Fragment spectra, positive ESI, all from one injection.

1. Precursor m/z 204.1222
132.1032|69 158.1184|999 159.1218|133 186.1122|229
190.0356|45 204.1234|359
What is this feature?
The ion is C9H18NO4+. Likely class: Carboxylic acids and derivatives. Confidence 0.92. Retention 155 s.
Fragment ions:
  204.1234 precursor
  186.1122 C9H16NO3+
  158.1184 C8H16NO2+

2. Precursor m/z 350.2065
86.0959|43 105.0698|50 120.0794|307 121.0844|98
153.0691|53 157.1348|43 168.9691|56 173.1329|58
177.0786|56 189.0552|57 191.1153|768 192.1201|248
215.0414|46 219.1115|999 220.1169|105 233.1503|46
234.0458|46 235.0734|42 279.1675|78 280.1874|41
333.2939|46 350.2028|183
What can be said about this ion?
Likely formula C18H27N3O4 ([M+H]+, ion C18H28N3O4+). Confidence 0.92. Retention 171 s.
Candidates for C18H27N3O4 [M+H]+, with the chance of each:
  Ala-Phe-Leu, CC(C)CC(NC(=O)C(Cc1ccccc1)NC(=O)C(C)N)C(=O)O (0.10)
  Ala-Phe-Ile, CCC(C)C(NC(=O)C(Cc1ccccc1)NC(=O)C(C)N)C(=O)O (0.06)
  not listed (0.84)
Fragment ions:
  350.2028 precursor
  233.1503 C10H21N2O4+
  219.1115 C12H15N2O2+
  189.0552 C11H9O3+
  173.1329 C13H17+
  153.0691 C12H9+
  120.0794 C8H10N+
  105.0698 C8H9+
  86.0959 C5H12N+

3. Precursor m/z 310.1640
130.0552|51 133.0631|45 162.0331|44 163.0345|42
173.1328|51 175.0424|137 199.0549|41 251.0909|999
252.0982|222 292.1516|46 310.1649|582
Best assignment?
The ion is C16H24NO5+. Likely class: Cinnamic acids and derivatives. Confidence 0.96. Retention 144 s.
Fragment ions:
  310.1649 precursor
  292.1516 C16H22NO4+
  251.0909 C13H15O5+
  173.1328 C13H17+

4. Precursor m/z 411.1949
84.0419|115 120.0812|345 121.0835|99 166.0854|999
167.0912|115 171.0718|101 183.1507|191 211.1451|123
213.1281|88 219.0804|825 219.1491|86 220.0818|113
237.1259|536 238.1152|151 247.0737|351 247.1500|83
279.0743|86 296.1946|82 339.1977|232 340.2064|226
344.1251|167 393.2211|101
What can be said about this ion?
Not annotated. Retention 195 s.

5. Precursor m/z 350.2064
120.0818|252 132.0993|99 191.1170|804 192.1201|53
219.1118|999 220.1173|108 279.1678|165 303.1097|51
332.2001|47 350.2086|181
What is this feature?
Likely formula C18H27N3O4 ([M+H]+, ion C18H28N3O4+). Confidence 0.94. Retention 173 s.
Candidates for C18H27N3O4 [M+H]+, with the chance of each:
  Ala-Phe-Leu, CC(C)CC(NC(=O)C(Cc1ccccc1)NC(=O)C(C)N)C(=O)O (0.10)
  Ala-Phe-Ile, CCC(C)C(NC(=O)C(Cc1ccccc1)NC(=O)C(C)N)C(=O)O (0.06)
  not listed (0.84)
Fragment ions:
  350.2086 precursor
  279.1678 C15H23N2O3+
  219.1118 C12H15N2O2+
  191.1170 C11H15N2O+
  120.0818 C8H10N+

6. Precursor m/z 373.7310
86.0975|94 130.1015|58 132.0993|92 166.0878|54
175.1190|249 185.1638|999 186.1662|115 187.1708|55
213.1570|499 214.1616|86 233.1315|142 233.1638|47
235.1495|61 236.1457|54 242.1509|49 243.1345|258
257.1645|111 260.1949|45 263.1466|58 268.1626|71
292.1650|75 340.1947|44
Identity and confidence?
No annotation. Retention 164 s.

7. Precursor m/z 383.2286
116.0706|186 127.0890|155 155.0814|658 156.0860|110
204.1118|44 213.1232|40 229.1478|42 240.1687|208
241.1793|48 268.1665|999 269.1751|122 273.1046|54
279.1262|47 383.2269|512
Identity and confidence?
Likely formula C18H30N4O5 ([M+H]+, ion C18H31N4O5+). Likely class: Polypeptides. Confidence 0.94. Retention 145 s.
Candidates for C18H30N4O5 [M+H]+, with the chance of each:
  CCC(C)C(NC(=O)C1CCCN1C(=O)CN)C(=O)N1CCCC1C(=O)O (0.15)
  CC(C)CC(NC(=O)C1CCCN1C(=O)CN)C(=O)N1CCCC1C(=O)O (in silico) (0.04)
  not listed (0.81)
Fragment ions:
  383.2269 precursor
  241.1793 C14H25O3+
  240.1687 C12H22N3O2+
  213.1232 C10H17N2O3+
  204.1118 C11H14N3O+
  155.0814 C7H11N2O2+
  116.0706 C5H10NO2+

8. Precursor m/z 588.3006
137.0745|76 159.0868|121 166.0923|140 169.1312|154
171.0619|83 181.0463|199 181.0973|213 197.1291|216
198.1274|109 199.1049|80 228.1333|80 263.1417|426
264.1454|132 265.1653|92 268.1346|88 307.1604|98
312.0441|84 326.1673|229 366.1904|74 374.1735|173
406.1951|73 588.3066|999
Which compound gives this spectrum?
Unassigned. Retention 170 s.

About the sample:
Species: Homo sapiens
Acquired on: maXis
Preparation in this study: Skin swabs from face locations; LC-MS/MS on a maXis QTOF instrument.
Treatment: Colgate facial cleanser
Material: facial skin swab
Time: day 14, 88 hours after use
Title: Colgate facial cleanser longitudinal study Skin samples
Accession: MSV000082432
